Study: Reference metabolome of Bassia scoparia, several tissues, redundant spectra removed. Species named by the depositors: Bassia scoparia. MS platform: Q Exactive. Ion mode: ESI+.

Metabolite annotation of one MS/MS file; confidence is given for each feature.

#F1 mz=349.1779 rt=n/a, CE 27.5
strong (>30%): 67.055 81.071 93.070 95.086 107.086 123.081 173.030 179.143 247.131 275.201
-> Likely formula C18H30O4 ([M+K]+, ion C18H30KO4+). (p = 0.91).
Assigned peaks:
- 275.201: C18H27O2+ (H3KO2 lost)
- 179.143: C12H19O+
- 123.081: C8H11O+
- 107.086: C8H11+
- 95.086: C7H11+
- 93.070: C7H9+
- 81.071: C6H9+
- 67.055: C5H7+

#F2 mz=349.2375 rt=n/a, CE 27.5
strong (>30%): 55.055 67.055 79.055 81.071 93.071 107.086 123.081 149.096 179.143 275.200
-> The ion is C21H33O4+. (p = 1.00).
Assigned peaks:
- 275.200: C18H27O2+ (C3H6O2 lost)
- 179.143: C12H19O+
- 149.096: C10H13O+
- 123.081: C8H11O+
- 107.086: C8H11+
- 93.071: C7H9+
- 81.071: C6H9+
- 79.055: C6H7+
- 67.055: C5H7+
- 55.055: C4H7+
Structure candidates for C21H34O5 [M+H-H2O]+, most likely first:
- CCC=CCC1C(=O)C=CC1CCCCCCCC(=O)OCC(O)CO (0.38)
- something else (0.62)

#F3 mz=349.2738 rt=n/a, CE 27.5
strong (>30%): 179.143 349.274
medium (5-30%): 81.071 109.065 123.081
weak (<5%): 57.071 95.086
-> The ion is C22H37O3+. Likely class: Fatty Acyls. (p = 1.00).
Assigned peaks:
- 349.274: C22H37O3+ (precursor)
- 179.143: C12H19O+
- 123.081: C8H11O+
- 109.065: C7H9O+
- 95.086: C7H11+
- 81.071: C6H9+
- 57.071: C4H9+

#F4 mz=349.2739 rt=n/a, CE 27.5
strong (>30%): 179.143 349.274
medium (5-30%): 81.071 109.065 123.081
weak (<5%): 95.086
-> The ion is C22H37O3+. Likely class: Fatty Acyls. (p = 1.00).
Assigned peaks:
- 349.274: C22H37O3+ (precursor)
- 179.143: C12H19O+
- 123.081: C8H11O+
- 109.065: C7H9O+
- 95.086: C7H11+
- 81.071: C6H9+

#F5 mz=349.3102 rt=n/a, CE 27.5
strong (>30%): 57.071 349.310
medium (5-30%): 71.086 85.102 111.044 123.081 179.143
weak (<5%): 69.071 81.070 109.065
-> Likely formula C23H40O2 ([M+H]+, ion C23H41O2+). (p = 0.93).
Assigned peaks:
- 349.310: C23H41O2+ (precursor)
- 179.143: C12H19O+
- 123.081: C8H11O+
- 111.044: C6H7O2+
- 109.065: C7H9O+
- 85.102: C6H13+
- 81.070: C6H9+
- 71.086: C5H11+
- 69.071: C5H9+
- 57.071: C4H9+
Structure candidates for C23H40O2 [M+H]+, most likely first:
- 5-Heptadecylresorcinol, CCCCCCCCCCCCCCCCCc1cc(O)cc(O)c1 (0.24)
- 4-heptadecoxyphenol, CCCCCCCCCCCCCCCCCOc1ccc(O)cc1 (0.03)
- something else (0.73)

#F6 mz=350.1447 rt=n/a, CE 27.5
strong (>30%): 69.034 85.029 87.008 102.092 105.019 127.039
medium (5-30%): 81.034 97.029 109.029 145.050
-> The ion is C14H24NO9+. (p = 0.97).
Assigned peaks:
- 145.050: C6H9O4+
- 127.039: C6H7O3+
- 109.029: C6H5O2+
- 105.019: C3H5O4+
- 97.029: C5H5O2+
- 87.008: C3H3O3+
- 85.029: C4H5O2+
- 81.034: C5H5O+
- 69.034: C4H5O+

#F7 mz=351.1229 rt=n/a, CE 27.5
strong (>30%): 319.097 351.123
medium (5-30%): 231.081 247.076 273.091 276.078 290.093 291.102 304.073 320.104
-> The ion is C21H19O5+. (p = 1.00).
Assigned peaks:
- 351.123: C21H19O5+ (precursor)
- 320.104: C20H16O4+•
- 319.097: C20H15O4+ (CH4O lost)
- 304.073: C19H12O4+•
- 291.102: C19H15O3+ (C2H4O2 lost)
- 276.078: C18H12O3+•
- 273.091: C19H13O2+ (C2H6O3 lost)
- 247.076: C17H11O2+
- 231.081: C17H11O+

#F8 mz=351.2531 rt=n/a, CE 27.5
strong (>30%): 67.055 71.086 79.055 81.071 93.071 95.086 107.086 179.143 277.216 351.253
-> The ion is C21H35O4+. (p = 1.00).
Assigned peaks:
- 351.253: C21H35O4+ (precursor)
- 277.216: C18H29O2+ (C3H6O2 lost)
- 179.143: C12H19O+
- 107.086: C8H11+
- 95.086: C7H11+
- 93.071: C7H9+
- 81.071: C6H9+
- 79.055: C6H7+
- 71.086: C5H11+
- 67.055: C5H7+

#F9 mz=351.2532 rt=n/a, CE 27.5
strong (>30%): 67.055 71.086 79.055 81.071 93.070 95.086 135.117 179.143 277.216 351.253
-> The ion is C21H35O4+. (p = 1.00).
Assigned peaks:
- 351.253: C21H35O4+ (precursor)
- 277.216: C18H29O2+ (C3H6O2 lost)
- 179.143: C12H19O+
- 135.117: C10H15+
- 95.086: C7H11+
- 93.070: C7H9+
- 81.071: C6H9+
- 79.055: C6H7+
- 71.086: C5H11+
- 67.055: C5H7+

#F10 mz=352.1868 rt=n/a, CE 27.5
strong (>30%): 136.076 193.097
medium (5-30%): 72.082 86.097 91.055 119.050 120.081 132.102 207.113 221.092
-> Likely formula C17H25N3O5 ([M+H]+, ion C17H26N3O5+). (p = 0.98).
Assigned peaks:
- 221.092: C11H13N2O3+
- 207.113: C11H15N2O2+
- 193.097: C10H13N2O2+
- 136.076: C8H10NO+
- 132.102: C6H14NO2+
- 120.081: C8H10N+
- 119.050: C8H7O+
- 91.055: C7H7+
- 86.097: C5H12N+
- 72.082: C4H10N+

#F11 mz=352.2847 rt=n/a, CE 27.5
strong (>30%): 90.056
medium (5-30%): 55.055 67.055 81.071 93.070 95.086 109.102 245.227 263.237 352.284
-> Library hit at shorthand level: FA 18:2 amide of alanine | C21H37NO3 | [M+H]+. Compound class: N-acyl amide.
Assigned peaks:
- 352.284: C21H38NO3+ (precursor)
- 263.237: C18H31O+ (C3H7NO2 lost)
- 245.227: C18H29+
- 109.102: C8H13+
- 95.086: C7H11+
- 93.070: C7H9+
- 90.056: C3H8NO2+
- 81.071: C6H9+
- 67.055: C5H7+
- 55.055: C4H7+

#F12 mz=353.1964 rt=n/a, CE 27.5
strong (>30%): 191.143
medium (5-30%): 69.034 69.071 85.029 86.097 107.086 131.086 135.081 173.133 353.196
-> The ion is C19H29O6+. (p = 0.99).
Assigned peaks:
- 353.196: C19H29O6+ (precursor)
- 191.143: C13H19O+
- 173.133: C13H17+
- 135.081: C9H11O+
- 131.086: C10H11+
- 107.086: C8H11+
- 85.029: C4H5O2+
- 69.071: C5H9+
- 69.034: C4H5O+

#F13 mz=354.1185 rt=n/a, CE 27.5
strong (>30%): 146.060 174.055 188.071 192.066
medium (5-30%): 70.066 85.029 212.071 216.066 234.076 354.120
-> The ion is C16H20NO8+. (p = 1.00).
Assigned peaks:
- 354.120: C16H20NO8+ (precursor)
- 234.076: C12H12NO4+
- 216.066: C12H10NO3+
- 212.071: C13H10NO2+
- 192.066: C10H10NO3+
- 188.071: C11H10NO2+
- 174.055: C10H8NO2+
- 146.060: C9H8NO+
- 85.029: C4H5O2+
- 70.066: C4H8N+

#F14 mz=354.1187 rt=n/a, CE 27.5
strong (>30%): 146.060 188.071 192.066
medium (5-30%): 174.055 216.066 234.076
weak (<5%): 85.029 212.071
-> Likely formula C16H19NO8 ([M+H]+, ion C16H20NO8+). (p = 0.98).
Assigned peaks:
- 234.076: C12H12NO4+
- 216.066: C12H10NO3+
- 212.071: C13H10NO2+
- 192.066: C10H10NO3+
- 188.071: C11H10NO2+
- 174.055: C10H8NO2+
- 146.060: C9H8NO+
- 85.029: C4H5O2+
Structure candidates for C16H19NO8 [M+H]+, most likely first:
- O=C(O)CC1C(=O)N(C2OC(CO)C(O)C(O)C2O)c2ccccc21 (0.08)
- O=C1Nc2ccccc2C1CC(=O)C1(O)C(O)OC(CO)C(O)C1O (0.04)
- O=C(O)Cc1[nH]c2ccccc2c1OC1C(O)OC(CO)C(O)C1O (0.03)
- something else (0.85)

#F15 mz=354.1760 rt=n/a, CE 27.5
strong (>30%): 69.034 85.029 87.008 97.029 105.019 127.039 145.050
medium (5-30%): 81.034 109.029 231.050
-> Likely formula C14H24O9 ([M+NH4]+, ion C14H28NO9+). Likely class: Fatty Acyls. (p = 0.96).
Assigned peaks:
- 145.050: C6H9O4+
- 127.039: C6H7O3+
- 109.029: C6H5O2+
- 105.019: C3H5O4+
- 97.029: C5H5O2+
- 87.008: C3H3O3+
- 85.029: C4H5O2+
- 81.034: C5H5O+
- 69.034: C4H5O+
Structure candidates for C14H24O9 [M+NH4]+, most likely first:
- CC(C)CCOC1OC(COC(=O)CC(=O)O)C(O)C(O)C1O (in silico) (0.07)
- CCCCCOC1OC(COC(=O)CC(=O)O)C(O)C(O)C1O (in silico) (0.05)
- something else (0.88)

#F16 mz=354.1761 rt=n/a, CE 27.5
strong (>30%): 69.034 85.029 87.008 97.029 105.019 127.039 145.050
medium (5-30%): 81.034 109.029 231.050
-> Likely formula C14H24O9 ([M+NH4]+, ion C14H28NO9+). Likely class: Fatty Acyls. (p = 0.97).
Assigned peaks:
- 145.050: C6H9O4+
- 127.039: C6H7O3+
- 109.029: C6H5O2+
- 105.019: C3H5O4+
- 97.029: C5H5O2+
- 87.008: C3H3O3+
- 85.029: C4H5O2+
- 81.034: C5H5O+
- 69.034: C4H5O+
Structure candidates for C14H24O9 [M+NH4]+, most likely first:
- CC(C)CCOC1OC(COC(=O)CC(=O)O)C(O)C(O)C1O (in silico) (0.07)
- CCCCCOC1OC(COC(=O)CC(=O)O)C(O)C(O)C1O (in silico) (0.05)
- something else (0.88)

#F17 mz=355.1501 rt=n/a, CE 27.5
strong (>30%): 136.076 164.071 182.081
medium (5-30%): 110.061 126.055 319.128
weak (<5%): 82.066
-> Formula only (level 4): C16H22N2O7, [M+H]+.
Assigned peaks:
- 182.081: C9H12NO3+
- 164.071: C9H10NO2+
- 136.076: C8H10NO+
- 126.055: C6H8NO2+
- 110.061: C6H8NO+
- 82.066: C5H8N+

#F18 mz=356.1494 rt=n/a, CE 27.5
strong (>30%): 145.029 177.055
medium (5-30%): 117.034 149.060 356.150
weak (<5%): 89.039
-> The ion is C20H22NO5+. Likely class: Cinnamic acids and derivatives. (p = 1.00).
Assigned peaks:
- 356.150: C20H22NO5+ (precursor)
- 177.055: C10H9O3+
- 149.060: C9H9O2+
- 145.029: C9H5O2+
- 117.034: C8H5O+
- 89.039: C7H5+

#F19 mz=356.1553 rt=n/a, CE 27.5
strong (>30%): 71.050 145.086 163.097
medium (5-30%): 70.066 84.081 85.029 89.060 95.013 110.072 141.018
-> Likely formula C13H22O10 ([M+NH4]+, ion C13H26NO10+). (p = 0.97).
Assigned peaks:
- 163.097: C7H15O4+
- 145.086: C7H13O3+
- 141.018: C6H5O4+
- 95.013: C5H3O2+
- 89.060: C4H9O2+
- 85.029: C4H5O2+
- 71.050: C4H7O+

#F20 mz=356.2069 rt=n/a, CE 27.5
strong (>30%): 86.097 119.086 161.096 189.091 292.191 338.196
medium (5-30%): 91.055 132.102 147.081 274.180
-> The ion is C18H30NO6+. Likely class: Carboxylic acids and derivatives. (p = 1.00).
Assigned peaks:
- 338.196: C18H28NO5+ (H2O lost)
- 292.191: C17H26NO3+ (CH2O2 + H2O lost)
- 274.180: C17H24NO2+ (CH6O4 lost)
- 189.091: C12H13O2+
- 161.096: C11H13O+
- 147.081: C10H11O+
- 132.102: C6H14NO2+
- 119.086: C9H11+
- 91.055: C7H7+
- 86.097: C5H12N+

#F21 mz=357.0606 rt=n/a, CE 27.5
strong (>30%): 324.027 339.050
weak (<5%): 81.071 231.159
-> The ion is C18H13O8+. (p = 0.99).
Assigned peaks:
- 339.050: C18H11O7+ (H2O lost)

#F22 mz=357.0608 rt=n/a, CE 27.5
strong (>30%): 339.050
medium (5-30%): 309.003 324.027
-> The ion is C18H13O8+. (p = 0.99).
Assigned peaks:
- 339.050: C18H11O7+ (H2O lost)

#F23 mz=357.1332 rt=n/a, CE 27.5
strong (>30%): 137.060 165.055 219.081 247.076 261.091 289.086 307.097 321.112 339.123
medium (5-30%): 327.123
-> The ion is C20H21O6+. (p = 1.00).
Assigned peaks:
- 339.123: C20H19O5+ (H2O lost)
- 327.123: C19H19O5+ (CH2O lost)
- 321.112: C20H17O4+ (2 H2O lost)
- 307.097: C19H15O4+ (CH6O2 lost)
- 289.086: C19H13O3+ (CH8O3 lost)
- 261.091: C18H13O2+ (C2H8O4 lost)
- 247.076: C17H11O2+
- 219.081: C16H11O+
- 165.055: C9H9O3+
- 137.060: C8H9O2+

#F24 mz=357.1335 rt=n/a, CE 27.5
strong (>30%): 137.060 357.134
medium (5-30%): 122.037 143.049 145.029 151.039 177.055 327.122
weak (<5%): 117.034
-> The ion is C20H21O6+. (p = 1.00).
Assigned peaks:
- 357.134: C20H21O6+ (precursor)
- 177.055: C10H9O3+
- 151.039: C8H7O3+
- 145.029: C9H5O2+
- 143.049: C10H7O+
- 137.060: C8H9O2+
- 117.034: C8H5O+
Structure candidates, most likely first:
- Pluviatilol, COc1cc(C2OCC3C(c4ccc5c(c4)OCO5)OCC23)ccc1O as [M+H]+ (0.30)
- 6-hydroxypinoresinol, COc1cc(C2OCC3C2COC3(O)c2ccc(O)c(OC)c2)ccc1O as [M+H-H2O]+ (0.22)
- 4alpha-hydroxypinoresinol, COc1cc(C2OC(O)C3C(c4ccc(O)c(OC)c4)OCC23)ccc1O as [M+H-H2O]+ (0.08)
- COc1cc(C2OCC3(OC3c3ccc(O)c(OC)c3)C2CO)ccc1O as [M+H-H2O]+ (0.05)
- something else (0.35)

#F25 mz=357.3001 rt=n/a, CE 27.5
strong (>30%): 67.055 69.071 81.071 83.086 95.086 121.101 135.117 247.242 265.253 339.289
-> Lipid MG 18:1 (C21H40O4, [M+H]+), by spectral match.
Assigned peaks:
- 339.289: C21H39O3+ (H2O lost)
- 265.253: C18H33O+ (C3H8O3 lost)
- 247.242: C18H31+
- 135.117: C10H15+
- 121.101: C9H13+
- 95.086: C7H11+
- 83.086: C6H11+
- 81.071: C6H9+
- 69.071: C5H9+
- 67.055: C5H7+

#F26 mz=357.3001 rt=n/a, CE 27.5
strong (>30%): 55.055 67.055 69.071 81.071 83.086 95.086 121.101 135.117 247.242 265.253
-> Not annotated.

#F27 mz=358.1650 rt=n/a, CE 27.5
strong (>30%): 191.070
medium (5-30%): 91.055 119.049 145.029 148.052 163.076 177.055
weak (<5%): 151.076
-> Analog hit: a known compound | COc1ccc(NC(=O)C=Cc2ccc(OC)c(OC)c2)cc1 | [M+H]+ | delta +44.0262 | +C2H4O. Likely C20H23NO5, observed as [M+H]+. The link is tentative.
Assigned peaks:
- 191.070: C11H11O3+
- 177.055: C10H9O3+
- 163.076: C10H11O2+
- 119.049: C8H7O+
- 91.055: C7H7+

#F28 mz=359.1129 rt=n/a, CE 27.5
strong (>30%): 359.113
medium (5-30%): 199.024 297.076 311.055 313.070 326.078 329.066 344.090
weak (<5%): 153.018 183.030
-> Likely formula C19H18O7 ([M+H]+, ion C19H19O7+). (p = 1.00).
Assigned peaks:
- 359.113: C19H19O7+ (precursor)
- 344.090: C18H16O7+•
- 329.066: C17H13O7+ (C2H6 lost)
- 326.078: C18H14O6+•
- 313.070: C17H13O6+ (C2H6O lost)
- 311.055: C17H11O6+ (C2H8O lost)
- 297.076: C17H13O5+ (C2H6O2 lost)
- 199.024: C8H7O6+
- 183.030: C8H7O5+
- 153.018: C7H5O4+

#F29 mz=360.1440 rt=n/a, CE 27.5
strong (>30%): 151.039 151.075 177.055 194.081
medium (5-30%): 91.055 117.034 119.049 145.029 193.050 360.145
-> Ion formula probably C19H22NO6+. (p = 0.83).
Assigned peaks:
- 360.145: C19H22NO6+ (precursor)
- 194.081: C10H12NO3+
- 193.050: C10H9O4+
- 177.055: C10H9O3+
- 151.075: C9H11O2+
- 151.039: C8H7O3+
- 145.029: C9H5O2+
- 119.049: C8H7O+
- 117.034: C8H5O+
- 91.055: C7H7+

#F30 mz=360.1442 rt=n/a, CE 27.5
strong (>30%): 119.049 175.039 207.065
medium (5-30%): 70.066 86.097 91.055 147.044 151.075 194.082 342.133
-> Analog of N-trans-Feruloyloctopamine (COc1cc(C=CC(=O)NCC(O)c2ccc(O)cc2)ccc1O); mass difference +30.0106, +CH2O. Likely C19H21NO6, observed as [M+H]+. The formula is firmer than the structure.
Assigned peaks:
- 207.065: C11H11O4+
- 175.039: C10H7O3+
- 147.044: C9H7O2+
- 119.049: C8H7O+
- 91.055: C7H7+

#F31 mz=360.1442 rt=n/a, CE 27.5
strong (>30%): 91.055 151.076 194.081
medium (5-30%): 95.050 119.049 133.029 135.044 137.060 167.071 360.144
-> Likely formula C19H21NO6 ([M+H]+, ion C19H22NO6+). (p = 0.71).
Assigned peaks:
- 360.144: C19H22NO6+ (precursor)
- 194.081: C10H12NO3+
- 167.071: C9H11O3+
- 151.076: C9H11O2+
- 137.060: C8H9O2+
- 135.044: C8H7O2+
- 133.029: C8H5O2+
- 119.049: C8H7O+
- 95.050: C6H7O+
- 91.055: C7H7+

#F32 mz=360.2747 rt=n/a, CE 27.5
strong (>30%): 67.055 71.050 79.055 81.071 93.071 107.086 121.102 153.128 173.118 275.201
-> Likely formula C19H34O5 ([M+NH4]+, ion C19H38NO5+). Likely class: Fatty Acyls. (p = 0.95).
Assigned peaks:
- 275.201: C18H27O2+ (CH11NO3 lost)
- 173.118: C9H17O3+
- 153.128: C10H17O+
- 121.102: C9H13+
- 107.086: C8H11+
- 93.071: C7H9+
- 81.071: C6H9+
- 79.055: C6H7+
- 71.050: C4H7O+
- 67.055: C5H7+

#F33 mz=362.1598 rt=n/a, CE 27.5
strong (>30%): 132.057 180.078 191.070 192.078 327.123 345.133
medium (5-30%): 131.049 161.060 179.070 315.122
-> The ion is C19H24NO6+. (p = 0.99).
Assigned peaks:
- 345.133: C19H21O6+ (NH3 lost)
- 327.123: C19H19O5+ (H2O + NH3 lost)
- 315.122: C18H19O5+ (CH5NO lost)
- 192.078: C11H12O3+•
- 191.070: C11H11O3+
- 180.078: C10H12O3+•
- 179.070: C10H11O3+
- 161.060: C10H9O2+
- 132.057: C9H8O+•
- 131.049: C9H7O+

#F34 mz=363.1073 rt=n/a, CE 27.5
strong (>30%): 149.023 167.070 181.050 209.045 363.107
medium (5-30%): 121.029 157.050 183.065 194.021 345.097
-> Likely formula C18H18O8 ([M+H]+, ion C18H19O8+). Likely class: Isoflavonoids. (p = 0.98).
Assigned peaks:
- 363.107: C18H19O8+ (precursor)
- 345.097: C18H17O7+ (H2O lost)
- 209.045: C10H9O5+
- 194.021: C9H6O5+•
- 183.065: C9H11O4+
- 181.050: C9H9O4+
- 167.070: C9H11O3+
- 157.050: C7H9O4+
- 149.023: C8H5O3+
- 121.029: C7H5O2+

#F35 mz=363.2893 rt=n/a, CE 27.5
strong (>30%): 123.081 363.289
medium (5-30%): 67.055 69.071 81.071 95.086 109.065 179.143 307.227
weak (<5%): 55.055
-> Likely formula C23H38O3 ([M+H]+, ion C23H39O3+). (p = 0.81).
Assigned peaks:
- 363.289: C23H39O3+ (precursor)
- 307.227: C19H31O3+ (C4H8 lost)
- 179.143: C12H19O+
- 123.081: C8H11O+
- 109.065: C7H9O+
- 95.086: C7H11+
- 81.071: C6H9+
- 69.071: C5H9+
- 67.055: C5H7+
- 55.055: C4H7+
Structure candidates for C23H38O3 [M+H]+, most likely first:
- methyl 11-(3,4-dimethyl-5-pentylfuran-2-yl)undec-10-enoate, CCCCCc1oc(C=CCCCCCCCCC(=O)OC)c(C)c1C (0.36)
- something else (0.64)

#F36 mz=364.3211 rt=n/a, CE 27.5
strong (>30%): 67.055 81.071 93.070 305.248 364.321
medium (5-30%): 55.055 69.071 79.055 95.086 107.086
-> Likely formula C23H42NO2 ([M]+, ion C23H42NO2+). Likely class: Organonitrogen compounds. (p = 0.94).
Assigned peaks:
- 364.321: C23H42NO2+ (precursor)
- 305.248: C20H33O2+ (C3H9N lost)
- 107.086: C8H11+
- 95.086: C7H11+
- 93.070: C7H9+
- 81.071: C6H9+
- 79.055: C6H7+
- 69.071: C5H9+
- 67.055: C5H7+
- 55.055: C4H7+

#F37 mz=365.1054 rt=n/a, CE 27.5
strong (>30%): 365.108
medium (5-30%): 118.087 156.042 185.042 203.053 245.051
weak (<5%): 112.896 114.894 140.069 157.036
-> The ion is C12H22NaO11+. (p = 0.99).
Assigned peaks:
- 365.108: C12H22NaO11+ (precursor)
- 245.051: C6H13O10+
- 203.053: C6H12NaO6+
- 185.042: C6H10NaO5+
- 156.042: C7H8O4+•

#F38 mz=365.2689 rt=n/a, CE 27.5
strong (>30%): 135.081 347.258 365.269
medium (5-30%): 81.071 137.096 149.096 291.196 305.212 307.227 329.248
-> The ion is C22H37O4+. (p = 0.99).
Assigned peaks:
- 365.269: C22H37O4+ (precursor)
- 347.258: C22H35O3+ (H2O lost)
- 329.248: C22H33O2+ (2 H2O lost)
- 307.227: C19H31O3+ (C3H6O lost)
- 305.212: C19H29O3+ (C3H8O lost)
- 291.196: C18H27O3+ (C4H10O lost)
- 149.096: C10H13O+
- 137.096: C9H13O+
- 135.081: C9H11O+
- 81.071: C6H9+
